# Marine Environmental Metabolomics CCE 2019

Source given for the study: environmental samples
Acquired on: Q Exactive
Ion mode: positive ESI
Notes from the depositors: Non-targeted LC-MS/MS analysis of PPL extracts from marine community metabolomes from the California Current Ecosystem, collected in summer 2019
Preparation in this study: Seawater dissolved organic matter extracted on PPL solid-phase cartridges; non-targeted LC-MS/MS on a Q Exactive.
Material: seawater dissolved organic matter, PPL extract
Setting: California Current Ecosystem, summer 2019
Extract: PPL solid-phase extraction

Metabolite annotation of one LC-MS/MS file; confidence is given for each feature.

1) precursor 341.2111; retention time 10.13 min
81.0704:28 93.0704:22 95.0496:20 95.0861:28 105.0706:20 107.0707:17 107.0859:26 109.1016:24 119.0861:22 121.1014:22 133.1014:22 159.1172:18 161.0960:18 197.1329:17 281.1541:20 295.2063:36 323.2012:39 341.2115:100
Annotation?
The ion is C22H29O3+. Confidence 1.00.
Peak formulas, by exact mass: m/z 81.0704 C6H9+; m/z 93.0704 C7H9+; m/z 95.0496 C6H7O+; m/z 95.0861 C7H11+; m/z 105.0706 C8H9+; m/z 107.0707 C4H11O3+; m/z 107.0859 C8H11+; m/z 109.1016 C8H13+; m/z 119.0861 C9H11+; m/z 121.1014 C9H13+; m/z 133.1014 C10H13+; m/z 159.1172 C12H15+; m/z 161.0960 C11H13O+; m/z 197.1329 C15H17+; m/z 281.1541 C19H21O2+; m/z 295.2063 C21H27O+; m/z 323.2012 C22H27O2+; m/z 341.2115 C22H29O3+ precursor

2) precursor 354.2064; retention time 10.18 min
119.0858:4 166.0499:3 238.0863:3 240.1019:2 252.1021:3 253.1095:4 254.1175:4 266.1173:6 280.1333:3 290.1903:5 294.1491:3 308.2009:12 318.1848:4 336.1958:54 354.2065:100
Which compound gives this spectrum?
The ion is C22H28NO3+. Confidence 1.00.
Peak formulas, by exact mass: m/z 119.0858 C9H11+; m/z 166.0499 C8H8NO3+; m/z 238.0863 C15H12NO2+; m/z 240.1019 C15H14NO2+; m/z 252.1021 C16H14NO2+; m/z 254.1175 C16H16NO2+; m/z 266.1173 C17H16NO2+; m/z 280.1333 C18H18NO2+; m/z 290.1903 C21H24N+; m/z 294.1491 C19H20NO2+; m/z 308.2009 C21H26NO+; m/z 336.1958 C22H26NO2+; m/z 354.2065 C22H28NO3+ precursor

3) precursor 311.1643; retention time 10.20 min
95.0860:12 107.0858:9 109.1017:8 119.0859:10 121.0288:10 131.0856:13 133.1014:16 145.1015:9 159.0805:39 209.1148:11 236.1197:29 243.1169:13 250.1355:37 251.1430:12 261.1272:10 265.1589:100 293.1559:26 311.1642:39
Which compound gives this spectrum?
The ion is C20H23O3+. Confidence 1.00.
Peak formulas, by exact mass: m/z 95.0860 C7H11+; m/z 107.0858 C8H11+; m/z 109.1017 C8H13+; m/z 119.0859 C9H11+; m/z 121.0288 C7H5O2+; m/z 131.0856 C10H11+; m/z 133.1014 C10H13+; m/z 159.0805 C11H11O+; m/z 236.1197 C17H16O+•; m/z 243.1169 C19H15+; m/z 250.1355 C18H18O+•; m/z 251.1430 C18H19O+; m/z 261.1272 C19H17O+; m/z 265.1589 C19H21O+; m/z 311.1642 C20H23O3+ precursor

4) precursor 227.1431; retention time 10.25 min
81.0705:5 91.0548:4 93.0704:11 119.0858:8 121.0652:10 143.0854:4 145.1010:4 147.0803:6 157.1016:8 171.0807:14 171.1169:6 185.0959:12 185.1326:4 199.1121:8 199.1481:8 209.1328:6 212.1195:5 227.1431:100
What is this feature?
The ion is C16H19O+. Confidence 1.00.
Peak formulas, by exact mass: m/z 81.0705 C6H9+; m/z 91.0548 C7H7+; m/z 93.0704 C7H9+; m/z 119.0858 C9H11+; m/z 121.0652 C8H9O+; m/z 143.0854 C11H11+; m/z 147.0803 C10H11O+; m/z 157.1016 C12H13+; m/z 171.0807 C12H11O+; m/z 171.1169 C13H15+; m/z 185.0959 C13H13O+; m/z 185.1326 C14H17+; m/z 199.1121 C14H15O+; m/z 199.1481 C15H19+; m/z 209.1328 C16H17+; m/z 212.1195 C15H16O+•; m/z 227.1431 C16H19O+ precursor

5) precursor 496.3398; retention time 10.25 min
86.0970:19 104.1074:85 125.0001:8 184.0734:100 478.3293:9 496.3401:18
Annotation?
Fragments are those of a lysophosphatidylcholine. Mass fits LPC 16:0, C24H50NO7P, as [M+H]+.
Peak formulas, by exact mass: m/z 86.0970 C5H12N+; m/z 104.1074 C5H14NO+; m/z 125.0001 C2H6O4P+; m/z 184.0734 C5H15NO4P+; m/z 478.3293 C24H49NO6P+; m/z 496.3401 C24H51NO7P+ precursor

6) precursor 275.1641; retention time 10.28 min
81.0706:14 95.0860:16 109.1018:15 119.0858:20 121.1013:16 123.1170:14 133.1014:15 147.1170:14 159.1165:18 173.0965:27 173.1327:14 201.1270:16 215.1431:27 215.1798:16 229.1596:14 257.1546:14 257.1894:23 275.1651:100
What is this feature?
The ion is C17H23O3+. Confidence 1.00.
Peak formulas, by exact mass: m/z 81.0706 C6H9+; m/z 95.0860 C7H11+; m/z 109.1018 C8H13+; m/z 119.0858 C9H11+; m/z 121.1013 C9H13+; m/z 123.1170 C9H15+; m/z 133.1014 C10H13+; m/z 147.1170 C11H15+; m/z 159.1165 C12H15+; m/z 173.1327 C13H17+; m/z 201.1270 C14H17O+; m/z 215.1431 C15H19O+; m/z 229.1596 C16H21O+; m/z 257.1546 C17H21O2+; m/z 275.1651 C17H23O3+ precursor

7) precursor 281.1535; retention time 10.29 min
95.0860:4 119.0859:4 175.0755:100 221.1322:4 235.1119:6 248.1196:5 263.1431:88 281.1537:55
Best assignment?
Likely formula C19H20O2 ([M+H]+, ion C19H21O2+). Confidence 0.82.
Peak formulas, by exact mass: m/z 95.0860 C7H11+; m/z 119.0859 C9H11+; m/z 175.0755 C11H11O2+; m/z 221.1322 C17H17+; m/z 235.1119 C17H15O+; m/z 263.1431 C19H19O+; m/z 281.1537 C19H21O2+ precursor

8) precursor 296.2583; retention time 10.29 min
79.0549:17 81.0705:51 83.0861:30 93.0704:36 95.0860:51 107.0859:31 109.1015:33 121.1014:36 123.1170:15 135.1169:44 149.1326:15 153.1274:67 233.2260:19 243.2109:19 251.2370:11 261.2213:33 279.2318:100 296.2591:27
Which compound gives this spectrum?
The ion is C18H34NO2+. Confidence 1.00.
Peak formulas, by exact mass: m/z 79.0549 C6H7+; m/z 81.0705 C6H9+; m/z 83.0861 C6H11+; m/z 93.0704 C7H9+; m/z 95.0860 C7H11+; m/z 107.0859 C8H11+; m/z 109.1015 C8H13+; m/z 121.1014 C9H13+; m/z 123.1170 C9H15+; m/z 135.1169 C10H15+; m/z 149.1326 C11H17+; m/z 153.1274 C10H17O+; m/z 233.2260 C17H29+; m/z 243.2109 C18H27+; m/z 251.2370 C17H31O+; m/z 261.2213 C18H29O+; m/z 279.2318 C18H31O2+; m/z 296.2591 C18H34NO2+ precursor
